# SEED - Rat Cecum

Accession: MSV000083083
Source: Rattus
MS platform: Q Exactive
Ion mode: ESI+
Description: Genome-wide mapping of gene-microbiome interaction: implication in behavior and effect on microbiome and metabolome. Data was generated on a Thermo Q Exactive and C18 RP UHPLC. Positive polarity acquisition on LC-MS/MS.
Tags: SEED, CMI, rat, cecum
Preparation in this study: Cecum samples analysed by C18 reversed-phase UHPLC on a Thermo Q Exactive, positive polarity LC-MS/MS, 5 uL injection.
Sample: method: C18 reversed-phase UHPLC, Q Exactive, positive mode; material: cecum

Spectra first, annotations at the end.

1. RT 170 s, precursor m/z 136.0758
64.0184	4	C4H2N+ (loss of C4H8O)
79.0546	8	C6H7+ (loss of C2H3NO)
81.0703	5	C6H9+ (loss of C2HNO)
91.0542	52	C7H7+ (loss of CH3NO)
93.0702	12	C7H9+ (loss of HNCO)
94.0502	6
95.0494	7	C6H7O+ (loss of C2H3N)
107.0490	5	C7H7O+ (loss of CH3N)
107.0853	15
108.0820	5
116.0448	5
119.0496	6	C8H7O+ (loss of NH3)
136.0762	100	C8H10NO+ precursor
2. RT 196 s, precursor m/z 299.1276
84.0571	6
86.0965	6
107.0492	94	C7H7O+ (loss of C11H12O3)
130.8475	7
133.0649	47	C9H9O+ (loss of C9H10O3)
145.0647	14	C10H9O+ (loss of C8H10O3)
161.0592	14	C10H9O2+ (loss of C8H10O2)
166.7927	6
187.0751	32	C12H11O2+ (loss of C6H8O2)
221.0950	8
225.0912	7
263.1059	93	C18H15O2+ (loss of 2 H2O)
264.1107	10
281.1172	100	C18H17O3+ (loss of H2O)
299.1287	15	C18H19O4+ precursor
3. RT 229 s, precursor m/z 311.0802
68.0496	4
92.0498	4
108.0442	36	C6H6NO+
156.0114	57	C6H6NO2S+ (piece *S(=O)(=O)c1ccc(N)cc1)
156.0767	85	C6H10N3O2+ (piece *Nc1cc(OC)nc(OC)n1)
218.0233	13	C6H8N3O4S+ (piece *S(=O)(=O)Nc1cc(OC)nc(OC)n1)
245.1035	16	C12H13N4O2+ (loss of H2O2S)
311.0808	100	C12H15N4O4S+ precursor
4. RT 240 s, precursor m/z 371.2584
81.0700	8	C6H9+
93.0699	5	C7H9+
95.0858	6	C7H11+
105.0698	7	C8H9+
107.0855	8	C8H11+
109.1013	5	C8H13+
119.0855	6	C9H11+
121.1010	6	C9H13+
131.0855	8	C10H11+
133.1016	13	C10H13+
135.1166	4	C10H15+
143.0855	7	C11H11+
145.1012	25	C11H13+
147.1167	15	C11H15+
157.1008	8	C12H13+
159.1172	29	C12H15+
161.1328	6	C12H17+
163.1121	6	C11H15O+
173.1330	8	C13H17+ (loss of C11H18O3)
185.1325	5	C14H17+ (loss of C10H18O3)
197.1322	8	C15H17+ (loss of C9H18O3)
211.1480	5	C16H19+ (loss of C8H16O3)
213.1641	4	C16H21+ (loss of C8H14O3)
233.8867	3
239.1796	4	C18H23+ (loss of C6H12O3)
335.2363	16	C24H31O+ (loss of 2 H2O)
353.2473	55	C24H33O2+ (loss of H2O)
354.2500	8
371.2597	100	C24H35O3+ precursor
5. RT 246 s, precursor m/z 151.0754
109.1009	4
123.0440	100	C7H7O2+ (loss of C2H4)
124.0471	5
133.1006	12
151.0753	34	C9H11O2+ precursor
6. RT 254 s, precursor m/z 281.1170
107.0492	7	C7H7O+ (loss of C11H10O2)
133.0648	100	C9H9O+ (loss of C9H8O2)
134.0681	5
149.0598	9	C9H9O2+ (loss of C9H8O)
245.0962	7	C18H13O+ (loss of 2 H2O)
263.1066	15	C18H15O2+ (loss of H2O)
281.1169	18	C18H17O3+ precursor
7. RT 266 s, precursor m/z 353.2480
81.0703	23	C6H9+
93.0701	15	C7H9+
95.0860	23	C7H11+
97.8744	10
105.0702	17	C8H9+
107.0864	17	C8H11+
119.0861	19	C9H11+
121.1018	14	C9H13+
131.0861	18	C10H11+
133.1015	16	C10H13+
145.1023	20
147.1180	14
157.1016	100	C12H13+ (loss of C12H20O2)
159.1169	53	C12H15+ (loss of C12H18O2)
173.1331	13	C13H17+ (loss of C11H16O2)
174.9419	13
183.1164	23	C14H15+ (loss of C10H18O2)
185.1332	16	C14H17+ (loss of C10H16O2)
197.1317	13	C15H17+ (loss of C9H16O2)
199.1487	15	C15H19+ (loss of C9H14O2)
211.1487	55	C16H19+ (loss of C8H14O2)
223.1487	17	C17H19+ (loss of C7H14O2)
225.1640	17	C17H21+ (loss of C7H12O2)
235.1474	19	C18H19+ (loss of C6H14O2)
252.1879	12	C19H24+•
253.1942	11
311.2011	14	C21H27O2+ (loss of C3H6)
317.2264	22	C24H29+ (loss of 2 H2O)
335.2371	52	C24H31O+ (loss of H2O)
8. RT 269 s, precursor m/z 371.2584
67.0546	3	C5H7+
81.0702	5	C6H9+
95.0856	10	C7H11+
99.0438	3	C5H7O2+
101.0597	4	C5H9O2+
105.0701	4	C8H9+
107.0856	12	C8H11+
109.1012	4	C8H13+
119.0854	4	C9H11+
121.1011	6	C9H13+
131.0862	4	C10H11+
133.1015	4	C10H13+
135.1163	4	C10H15+
145.1017	12	C11H13+
147.1169	4	C11H15+
149.1324	3	C11H17+
157.1012	11	C12H13+
159.1166	17	C12H15+
169.1004	3	C13H13+
171.1170	4	C13H15+
173.1325	3	C13H17+ (loss of C11H18O3)
175.1117	5	C12H15O+ (loss of C12H20O2)
185.1320	4	C14H17+ (loss of C10H18O3)
197.1325	5	C15H17+ (loss of C9H18O3)
199.1479	4	C15H19+ (loss of C9H16O3)
211.1484	6	C16H19+ (loss of C8H16O3)
227.1415	3
245.1539	4	C16H21O2+ (loss of C8H14O)
252.1863	3
253.1922	3
317.2245	3
335.2364	15	C24H31O+ (loss of 2 H2O)
336.2391	3
353.2482	60	C24H33O2+ (loss of H2O)
354.2517	4
371.2580	100	C24H35O3+ precursor

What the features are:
1 (136.0758): Ion formula C8H10NO+; adduct and structure open.
2 (299.1276): Formula C18H18O4, ion [M+H]+. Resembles Enterolactone (O=C1OCC(Cc2cccc(O)c2)C1Cc1cccc(O)c1) but not peak for peak; possibly an isomer. Class: Furanoid lignans.
3 (311.0802): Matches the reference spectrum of Sulfadimethoxine. Formula C12H14N4O4S, ion [M+H]+, structure COc1cc(NS(=O)(=O)c2ccc(N)cc2)nc(OC)n1. Class: Benzenoids / Benzene and substituted derivatives.
4 (371.2584): Ion formula C24H35O3+; adduct and structure open. Likely class: Steroids and steroid derivatives.
5 (151.0754): Ion formula C9H11O2+; adduct and structure open.
6 (281.1170): Ion formula C18H17O3+; adduct and structure open. Likely class: Furanoid lignans. Confidence 0.98.
Candidates for C18H18O4 [M+H-H2O]+, with the chance of each: 0.30 Enterolactone, O=C1OCC(Cc2cccc(O)c2)C1Cc1cccc(O)c1; 0.70 not listed
7 (353.2480): Ion formula C24H33O2+; adduct and structure open. May be an in-source fragment.
8 (371.2584): Ion formula C24H35O3+; adduct and structure open.
